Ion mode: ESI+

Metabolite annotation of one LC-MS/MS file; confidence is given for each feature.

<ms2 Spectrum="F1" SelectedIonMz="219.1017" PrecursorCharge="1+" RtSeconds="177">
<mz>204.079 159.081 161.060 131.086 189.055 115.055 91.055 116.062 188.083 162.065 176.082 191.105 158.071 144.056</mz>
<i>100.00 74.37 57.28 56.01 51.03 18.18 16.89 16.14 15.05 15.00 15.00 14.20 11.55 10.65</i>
<ann>"C12H12O3+•" "C11H11O+ (C2H4O2 lost)" "C10H9O2+ (C3H6O lost)" "C10H11+ (C3H4O3 lost)" "C11H9O3+ (C2H6 lost)" "C9H7+" "C7H7+" "C9H8+•" "C12H12O2+•" "" "" "" "" "C10H8O+•"</ann>
</ms2>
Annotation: The ion is C13H15O3+.

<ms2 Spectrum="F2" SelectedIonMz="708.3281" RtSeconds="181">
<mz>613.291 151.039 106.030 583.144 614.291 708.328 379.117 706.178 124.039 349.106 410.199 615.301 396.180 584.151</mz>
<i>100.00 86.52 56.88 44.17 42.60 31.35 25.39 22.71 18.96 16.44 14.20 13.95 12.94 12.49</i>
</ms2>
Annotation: No confident match or formula.

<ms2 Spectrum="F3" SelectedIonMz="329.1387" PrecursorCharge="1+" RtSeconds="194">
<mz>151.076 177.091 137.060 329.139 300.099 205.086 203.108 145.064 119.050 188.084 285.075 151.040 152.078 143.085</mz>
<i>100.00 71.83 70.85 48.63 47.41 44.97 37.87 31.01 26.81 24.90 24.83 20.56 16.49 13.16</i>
<ann>"C9H11O2+" "C11H13O2+" "C8H9O2+" "C19H21O5+ precursor" "C17H16O5+•" "C12H13O3+" "C13H15O2+" "C10H9O+" "C8H7O+" "C12H12O2+•" "C16H13O5+ (C3H8 lost)" "C8H7O3+" "" "C11H11+"</ann>
</ms2>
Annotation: The ion is C19H21O5+.

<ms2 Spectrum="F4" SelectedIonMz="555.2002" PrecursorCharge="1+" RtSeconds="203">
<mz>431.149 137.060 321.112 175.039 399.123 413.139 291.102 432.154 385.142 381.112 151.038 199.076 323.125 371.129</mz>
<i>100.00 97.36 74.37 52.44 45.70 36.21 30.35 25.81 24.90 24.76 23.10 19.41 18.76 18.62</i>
<ann>"C26H23O6+" "C8H9O2+" "C20H17O4+" "C10H7O3+" "C25H19O5+" "C26H21O5+" "C19H15O3+" "" "" "C25H17O4+" "C8H7O3+" "C13H11O2+" "" "C24H19O4+"</ann>
</ms2>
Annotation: Ion C33H31O8+, likely [M+H]+ of C33H30O8; structure open.

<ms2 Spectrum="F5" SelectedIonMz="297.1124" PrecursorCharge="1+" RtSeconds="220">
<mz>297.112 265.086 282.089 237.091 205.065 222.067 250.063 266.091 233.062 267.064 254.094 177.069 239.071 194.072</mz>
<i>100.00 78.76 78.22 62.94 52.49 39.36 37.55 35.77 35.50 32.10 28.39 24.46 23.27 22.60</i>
<ann>"C18H17O4+ precursor" "C17H13O3+ (CH4O lost)" "C17H14O4+•" "C16H13O2+ (C2H4O2 lost)" "C15H9O+ (C3H8O3 lost)" "C15H10O2+•" "C16H10O3+•" "" "" "" "C16H14O3+•" "C14H9+" "C15H11O3+ (C3H6O lost)" "C14H10O+•"</ann>
</ms2>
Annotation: The ion is C18H17O4+.

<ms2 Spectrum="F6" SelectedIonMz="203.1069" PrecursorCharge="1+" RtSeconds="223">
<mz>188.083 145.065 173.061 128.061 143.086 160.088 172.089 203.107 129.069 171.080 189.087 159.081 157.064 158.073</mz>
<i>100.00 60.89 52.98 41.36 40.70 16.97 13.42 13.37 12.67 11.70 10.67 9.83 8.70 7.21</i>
<ann>"C12H12O2+•" "C10H9O+ (C3H6O lost)" "C11H9O2+ (C2H6 lost)" "C10H8+•" "C11H11+ (C2H4O2 lost)" "C11H12O+•" "C12H12O+•" "C13H15O2+ precursor" "" "C12H11O+ (CH4O lost)" "" "C11H11O+ (C2H4O lost)" "" ""</ann>
</ms2>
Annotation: The ion is C13H15O2+. Likely class: Naphthalenes.

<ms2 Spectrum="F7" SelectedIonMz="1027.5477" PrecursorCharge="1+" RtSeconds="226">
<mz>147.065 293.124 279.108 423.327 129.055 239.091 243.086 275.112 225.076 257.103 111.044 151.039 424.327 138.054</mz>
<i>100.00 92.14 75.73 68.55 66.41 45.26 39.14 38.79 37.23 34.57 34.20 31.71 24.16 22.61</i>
<ann>"C6H11O4+" "C12H21O8+" "C11H19O8+" "C29H43O2+" "C6H9O3+" "C12H15O5+" "C11H15O6+" "C12H19O7+" "C11H13O5+" "C12H17O6+" "C6H7O2+" "C8H7O3+" "" ""</ann>
</ms2>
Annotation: Ion C52H83O20+, likely [M+H]+ of C52H82O20; structure open.
Chance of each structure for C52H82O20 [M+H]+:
- C=C1CCC2(C(=O)OC3OC(CO)C(O)C(O)C3O)CCC3(C)C(=CCC4C5(C)CCC(OC6OCC(O)C(O)C6OC6OC(C)C(O)C(OC7OC(C)C(O)C(O)C7O)C6O)C(C)(C)C5CCC43C)C2C1 (in silico), p=17%
- C=C1CCC2(C(=O)O)CCC3(C)C(=CCC4C5(C)CCC(OC6OCC(O)C(O)C6OC6OC(C)C(O)C(OC7OC(CO)C(O)C(OC8OC(C)C(O)C(O)C8O)C7O)C6O)C(C)(C)C5CCC43C)C2C1, p=8%
- none of these, p=75%

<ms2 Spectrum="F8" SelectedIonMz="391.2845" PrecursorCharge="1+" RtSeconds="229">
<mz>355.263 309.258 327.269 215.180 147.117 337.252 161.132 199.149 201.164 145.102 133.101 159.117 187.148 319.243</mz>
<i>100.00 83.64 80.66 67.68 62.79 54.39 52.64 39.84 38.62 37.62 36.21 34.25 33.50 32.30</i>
<ann>"C24H35O2+ (2 H2O lost)" "C23H33+ (CH6O4 lost)" "C23H35O+ (CH2O2 + H2O lost)" "C16H23+" "C11H15+" "C24H33O+ (3 H2O lost)" "C12H17+" "C15H19+" "C15H21+" "C11H13+" "C10H13+" "C12H15+" "C14H19+" "C24H31+ (H8O4 lost)"</ann>
</ms2>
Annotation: Neutral formula C24H38O4 ([M+H]+); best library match 12-Ketolithocholic acid, SMILES C12CCC3C(CC(=O)C4(C)C(C(C)CCC(=O)O)CCC34)C1(C)CCC(O)C2. No standard was run, so an isomer is possible. (Lipids and lipid-like molecules > Steroids and steroid derivatives)

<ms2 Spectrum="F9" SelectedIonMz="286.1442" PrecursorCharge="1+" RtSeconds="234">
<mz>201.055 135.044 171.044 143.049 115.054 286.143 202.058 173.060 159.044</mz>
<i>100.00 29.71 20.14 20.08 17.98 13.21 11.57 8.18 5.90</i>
<ann>"C12H9O3+ (C5H11N lost)" "C8H7O2+" "C11H7O2+" "C10H7O+" "C9H7+" "C17H20NO3+ precursor" "" "C11H9O2+" "C10H7O2+"</ann>
</ms2>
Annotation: Neutral formula C17H19NO3 ([M+H]+); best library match Piperine, SMILES O=C(C=CC=Cc1ccc2c(c1)OCO2)N1CCCCC1. Stereochemistry is not determined. Belongs to Alkaloids and derivatives.

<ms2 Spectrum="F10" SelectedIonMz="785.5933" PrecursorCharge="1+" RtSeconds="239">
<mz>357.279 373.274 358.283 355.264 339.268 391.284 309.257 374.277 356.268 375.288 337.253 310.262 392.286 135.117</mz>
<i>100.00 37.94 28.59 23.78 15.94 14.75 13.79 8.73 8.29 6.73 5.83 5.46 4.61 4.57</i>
<ann>"C24H37O2+" "C24H37O3+" "" "C24H35O2+" "C24H35O+" "C24H39O4+" "C23H33+" "" "" "" "C24H33O+" "" "" "C10H15+"</ann>
</ms2>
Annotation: The ion is C48H81O8+. Likely class: Steroids and steroid derivatives.
Chance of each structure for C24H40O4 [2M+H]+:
- Deoxycholic acid, CC(CCC(=O)O)C1CCC2C3CCC4CC(O)CCC4(C)C3CC(O)C12C, p=30%
- ChenoDeoxyCholic acid, CC(CCC(=O)O)C1CCC2C3C(O)CC4CC(O)CCC4(C)C3CCC12C, p=13%
- Hyodeoxycholic acid, CC(CCC(=O)O)C1CCC2C3CC(O)C4CC(O)CCC4(C)C3CCC12C, p=5%
- CC(CCC(=O)O)C1CCC2C3CCC4CC(O)CCC4(C)C3C(O)CC12C, p=4%
- 1beta,3alpha-Dihydroxy-5beta-cholan-24-oic Acid, CC(CCC(=O)O)C1CCC2C3CCC4CC(O)CC(O)C4(C)C3CCC12C, p=3%
- none of these, p=45%

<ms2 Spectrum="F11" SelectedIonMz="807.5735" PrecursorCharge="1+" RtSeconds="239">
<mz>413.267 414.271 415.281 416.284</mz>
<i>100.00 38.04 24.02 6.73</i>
<ann>"C24H38NaO4+" "" "C24H40NaO4+" ""</ann>
</ms2>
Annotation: The ion is C48H80NaO8+. Likely class: Steroids and steroid derivatives.
Chance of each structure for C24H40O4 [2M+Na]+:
- ChenoDeoxyCholic acid, CC(CCC(=O)O)C1CCC2C3C(O)CC4CC(O)CCC4(C)C3CCC12C, p=12%
- Hyodeoxycholic acid, CC(CCC(=O)O)C1CCC2C3CC(O)C4CC(O)CCC4(C)C3CCC12C, p=9%
- CC(CCC(=O)O)C1CCC2C3CCC4CC(O)CCC4(C)C3C(O)CC12C, p=7%
- Isodeoxycholic acid, CC(CCC(=O)O)C1CCC2C3C(O)CC4CCCCC4(C)C3CC(O)C12C, p=3%
- none of these, p=69%

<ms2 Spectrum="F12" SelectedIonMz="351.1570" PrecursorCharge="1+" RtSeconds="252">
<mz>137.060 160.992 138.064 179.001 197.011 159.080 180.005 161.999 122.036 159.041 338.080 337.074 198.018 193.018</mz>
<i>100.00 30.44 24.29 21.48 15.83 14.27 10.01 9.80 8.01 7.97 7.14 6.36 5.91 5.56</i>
<ann>"C8H9O2+" "" "" "" "" "C11H11O+" "" "" "" "" "" "" "" ""</ann>
</ms2>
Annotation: Ion C20H24NaO4+, likely [M+Na]+ of C20H24O4; structure open.
Chance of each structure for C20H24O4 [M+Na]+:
- Guaiacin, COc1cc(C2c3cc(O)c(OC)cc3CC(C)C2C)ccc1O, p=16%
- Dihydrodehydrodiisoeugenol, CCCc1cc(OC)c2c(c1)C(C)C(c1ccc(O)c(OC)c1)O2, p=5%
- none of these, p=79%

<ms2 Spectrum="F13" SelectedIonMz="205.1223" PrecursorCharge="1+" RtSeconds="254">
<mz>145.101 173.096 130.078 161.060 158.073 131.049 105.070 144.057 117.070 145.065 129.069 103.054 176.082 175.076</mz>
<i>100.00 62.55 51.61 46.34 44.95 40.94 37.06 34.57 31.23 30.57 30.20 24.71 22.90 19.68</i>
<ann>"C11H13+ (C2H4O2 lost)" "C12H13O+ (CH4O lost)" "C10H10+•" "C10H9O2+ (C3H8 lost)" "C11H10O+•" "C9H7O+ (C4H10O lost)" "C8H9+" "C10H8O+•" "C9H9+ (C4H8O2 lost)" "C10H9O+ (C3H8O lost)" "C10H9+ (C3H8O2 lost)" "C8H7+" "" "C11H11O2+ (C2H6 lost)"</ann>
</ms2>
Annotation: The ion is C13H17O2+.

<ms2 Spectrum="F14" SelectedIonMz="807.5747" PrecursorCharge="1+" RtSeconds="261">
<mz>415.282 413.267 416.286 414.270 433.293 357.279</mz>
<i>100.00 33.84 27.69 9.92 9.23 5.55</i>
<ann>"C24H40NaO4+" "C24H38NaO4+" "" "" "C24H42NaO5+" "C24H37O2+"</ann>
</ms2>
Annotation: The ion is C48H80NaO8+. Likely class: Steroids and steroid derivatives.

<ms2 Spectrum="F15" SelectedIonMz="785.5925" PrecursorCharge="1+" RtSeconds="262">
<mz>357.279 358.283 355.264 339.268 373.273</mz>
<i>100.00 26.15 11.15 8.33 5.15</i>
<ann>"C24H37O2+" "" "C24H35O2+" "C24H35O+" "C24H37O3+"</ann>
</ms2>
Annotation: The ion is C48H81O8+. Likely class: Steroids and steroid derivatives.
Chance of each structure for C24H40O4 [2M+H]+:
- Deoxycholic acid, CC(CCC(=O)O)C1CCC2C3CCC4CC(O)CCC4(C)C3CC(O)C12C, p=30%
- ChenoDeoxyCholic acid, CC(CCC(=O)O)C1CCC2C3C(O)CC4CC(O)CCC4(C)C3CCC12C, p=13%
- Hyodeoxycholic acid, CC(CCC(=O)O)C1CCC2C3CC(O)C4CC(O)CCC4(C)C3CCC12C, p=5%
- CC(CCC(=O)O)C1CCC2C3CCC4CC(O)CCC4(C)C3C(O)CC12C, p=4%
- 1beta,3alpha-Dihydroxy-5beta-cholan-24-oic Acid, CC(CCC(=O)O)C1CCC2C3CCC4CC(O)CC(O)C4(C)C3CCC12C, p=3%
- none of these, p=45%

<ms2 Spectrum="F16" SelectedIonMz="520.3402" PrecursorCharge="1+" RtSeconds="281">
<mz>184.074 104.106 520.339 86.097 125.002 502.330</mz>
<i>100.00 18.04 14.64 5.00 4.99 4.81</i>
<ann>"C5H15NO4P+" "C5H14NO+" "C26H51NO7P+ precursor" "C5H12N+" "" "C26H49NO6P+ (H2O lost)"</ann>
</ms2>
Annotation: Level 3: LPC 18:2 | C26H50NO7P | [M+H]+. Double-bond position and branching are not determined.

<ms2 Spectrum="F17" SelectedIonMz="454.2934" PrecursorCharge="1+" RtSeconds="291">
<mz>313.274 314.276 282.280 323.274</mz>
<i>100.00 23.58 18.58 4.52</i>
<ann>"C19H37O3+" "" "C18H36NO+" ""</ann>
</ms2>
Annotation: [M+H]+ of LPE 16:0, C21H44NO7P (rule-based lipid annotation). The spectrum gives chain length, not branching or attachment site.

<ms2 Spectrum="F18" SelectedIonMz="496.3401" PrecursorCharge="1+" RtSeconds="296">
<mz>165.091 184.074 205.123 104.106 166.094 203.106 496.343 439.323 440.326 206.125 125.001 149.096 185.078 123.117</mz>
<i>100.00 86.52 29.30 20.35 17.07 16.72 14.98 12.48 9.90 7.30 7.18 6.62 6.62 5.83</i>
<ann>"C10H13O2+" "C5H15NO4P+" "C13H17O2+" "C5H14NO+" "" "C13H15O2+" "C24H51NO7P+ precursor" "" "" "" "C2H6O4P+" "C10H13O+" "" "C9H15+"</ann>
</ms2>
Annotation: Level 3: LPC 16:0 | C24H50NO7P | [M+H]+.

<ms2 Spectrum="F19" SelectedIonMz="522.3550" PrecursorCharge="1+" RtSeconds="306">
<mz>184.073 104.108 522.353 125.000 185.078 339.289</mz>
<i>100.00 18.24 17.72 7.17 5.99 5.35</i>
<ann>"C5H15NO4P+" "C5H14NO+" "C26H53NO7P+ precursor" "C2H6O4P+" "" ""</ann>
</ms2>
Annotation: Lipid: LPC 18:1 (C26H52NO7P, [M+H]+). Double-bond position and branching are not determined.

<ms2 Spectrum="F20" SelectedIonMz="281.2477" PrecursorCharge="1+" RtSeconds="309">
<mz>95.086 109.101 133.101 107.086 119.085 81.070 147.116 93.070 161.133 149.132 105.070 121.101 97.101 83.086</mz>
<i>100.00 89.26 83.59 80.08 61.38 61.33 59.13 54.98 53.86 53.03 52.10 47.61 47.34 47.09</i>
<ann>"C7H11+" "C8H13+" "C10H13+" "C8H11+" "C9H11+" "C6H9+" "C11H15+" "C7H9+" "" "C11H17+" "C8H9+" "C9H13+" "C7H13+" "C6H11+"</ann>
</ms2>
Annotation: The ion is C18H33O2+. Likely class: Fatty Acyls.

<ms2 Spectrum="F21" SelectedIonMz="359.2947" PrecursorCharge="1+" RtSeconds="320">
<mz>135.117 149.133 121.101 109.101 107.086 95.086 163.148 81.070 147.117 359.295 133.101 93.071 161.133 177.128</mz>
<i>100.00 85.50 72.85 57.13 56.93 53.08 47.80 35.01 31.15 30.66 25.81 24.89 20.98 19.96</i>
<ann>"C10H15+" "C11H17+" "C9H13+" "C8H13+" "C8H11+" "C7H11+" "C12H19+" "C6H9+" "C11H15+" "C24H39O2+ precursor" "C10H13+" "C7H9+" "C12H17+" "C12H17O+"</ann>
</ms2>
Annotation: The ion is C24H39O2+. Likely class: Steroids and steroid derivatives.

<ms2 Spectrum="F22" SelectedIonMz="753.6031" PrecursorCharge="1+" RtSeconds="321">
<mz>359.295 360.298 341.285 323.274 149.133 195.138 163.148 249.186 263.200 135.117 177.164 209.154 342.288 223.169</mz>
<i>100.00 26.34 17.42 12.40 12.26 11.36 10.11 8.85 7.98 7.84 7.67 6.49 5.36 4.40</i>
<ann>"C24H39O2+" "" "C24H37O+" "C24H35+" "C11H17+" "C12H19O2+" "C12H19+" "C16H25O2+" "C17H27O2+" "C10H15+" "C13H21+" "C13H21O2+" "" "C14H23O2+"</ann>
</ms2>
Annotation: The ion is C48H81O6+. Likely class: Steroids and steroid derivatives.

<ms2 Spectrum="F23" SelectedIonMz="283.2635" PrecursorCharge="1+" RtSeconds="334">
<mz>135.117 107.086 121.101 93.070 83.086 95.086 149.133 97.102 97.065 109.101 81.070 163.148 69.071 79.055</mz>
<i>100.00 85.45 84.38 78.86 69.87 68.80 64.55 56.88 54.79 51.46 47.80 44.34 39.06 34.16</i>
<ann>"C10H15+" "C8H11+" "C9H13+" "C7H9+" "C6H11+" "C7H11+" "C11H17+" "C7H13+" "C6H9O+" "C8H13+" "C6H9+" "" "C5H9+" "C6H7+"</ann>
</ms2>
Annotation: The ion is C18H35O2+. Likely class: Fatty Acyls.

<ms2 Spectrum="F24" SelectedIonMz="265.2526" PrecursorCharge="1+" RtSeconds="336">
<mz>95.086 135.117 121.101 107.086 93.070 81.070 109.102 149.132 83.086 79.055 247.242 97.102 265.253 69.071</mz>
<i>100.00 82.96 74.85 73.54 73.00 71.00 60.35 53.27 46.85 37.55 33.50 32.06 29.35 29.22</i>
<ann>"C7H11+" "C10H15+" "C9H13+" "C8H11+" "C7H9+" "C6H9+" "C8H13+" "C11H17+" "C6H11+" "C6H7+" "C18H31+ (H2O lost)" "C7H13+" "C18H33O+ precursor" "C5H9+"</ann>
</ms2>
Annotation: The ion is C18H33O+.

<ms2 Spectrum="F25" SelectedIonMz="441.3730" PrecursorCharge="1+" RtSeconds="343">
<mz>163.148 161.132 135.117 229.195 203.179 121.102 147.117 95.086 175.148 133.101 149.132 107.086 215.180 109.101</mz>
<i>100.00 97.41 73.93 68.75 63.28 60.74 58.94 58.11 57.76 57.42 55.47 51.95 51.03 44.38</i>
<ann>"C12H19+" "C12H17+" "C10H15+" "C17H25+" "C15H23+" "C9H13+" "C11H15+" "C7H11+" "C13H19+" "C10H13+" "C11H17+" "C8H11+" "C16H23+" "C8H13+"</ann>
</ms2>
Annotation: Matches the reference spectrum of Soyaspongenol C. Formula C30H48O2, ion [M+H]+, structure CC1(C)C=CC2(C)CCC3(C)C(=CCC4C5(C)CCC(O)C(C)(CO)C5CCC43C)C2C1. Compound class: Lipids and lipid-like molecules > Prenol lipids.

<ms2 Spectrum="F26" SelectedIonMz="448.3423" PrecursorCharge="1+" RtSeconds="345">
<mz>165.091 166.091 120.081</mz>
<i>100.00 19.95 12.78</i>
<ann>"C10H13O2+" "" "C8H10N+"</ann>
</ms2>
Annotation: Best ion formula, uncertain: C27H46NO4+.

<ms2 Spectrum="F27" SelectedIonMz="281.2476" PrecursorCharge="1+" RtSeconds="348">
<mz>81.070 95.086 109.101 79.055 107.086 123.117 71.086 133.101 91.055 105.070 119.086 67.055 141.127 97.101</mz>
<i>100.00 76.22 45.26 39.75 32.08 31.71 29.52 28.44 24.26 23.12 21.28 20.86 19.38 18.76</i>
<ann>"C6H9+" "C7H11+" "C8H13+" "C6H7+" "C8H11+" "C9H15+" "C5H11+" "C10H13+" "C7H7+" "C8H9+" "C9H11+" "C5H7+" "C9H17O+" "C7H13+"</ann>
</ms2>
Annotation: The ion is C18H33O2+. Likely class: Fatty Acyls.

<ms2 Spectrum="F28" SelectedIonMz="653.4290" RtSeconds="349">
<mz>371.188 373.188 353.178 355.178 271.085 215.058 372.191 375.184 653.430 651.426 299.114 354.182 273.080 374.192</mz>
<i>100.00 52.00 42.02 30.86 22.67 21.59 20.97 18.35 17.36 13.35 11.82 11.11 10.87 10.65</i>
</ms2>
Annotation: No confident match or formula.

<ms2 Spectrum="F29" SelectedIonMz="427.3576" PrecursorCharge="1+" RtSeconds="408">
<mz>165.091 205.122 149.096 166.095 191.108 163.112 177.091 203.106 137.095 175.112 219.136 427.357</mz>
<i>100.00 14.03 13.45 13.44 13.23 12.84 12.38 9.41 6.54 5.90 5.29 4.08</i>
<ann>"C10H13O2+" "C13H17O2+" "C10H13O+" "" "" "C11H15O+" "C11H13O2+" "C13H15O2+" "C9H13O+" "C12H15O+" "" "C29H47O2+ precursor"</ann>
</ms2>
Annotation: The ion is C29H47O2+. Likely class: Prenol lipids.
Chance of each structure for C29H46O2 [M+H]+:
- CC(C)=CCCC(C)=CCCC(C)CCCC1(C)CCc2c(C)c(O)c(C)c(C)c2O1, p=48%
- none of these, p=52%

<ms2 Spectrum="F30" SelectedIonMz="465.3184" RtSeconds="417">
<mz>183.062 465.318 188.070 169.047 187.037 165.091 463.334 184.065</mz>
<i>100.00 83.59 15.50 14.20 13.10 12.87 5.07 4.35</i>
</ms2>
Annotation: No annotation.
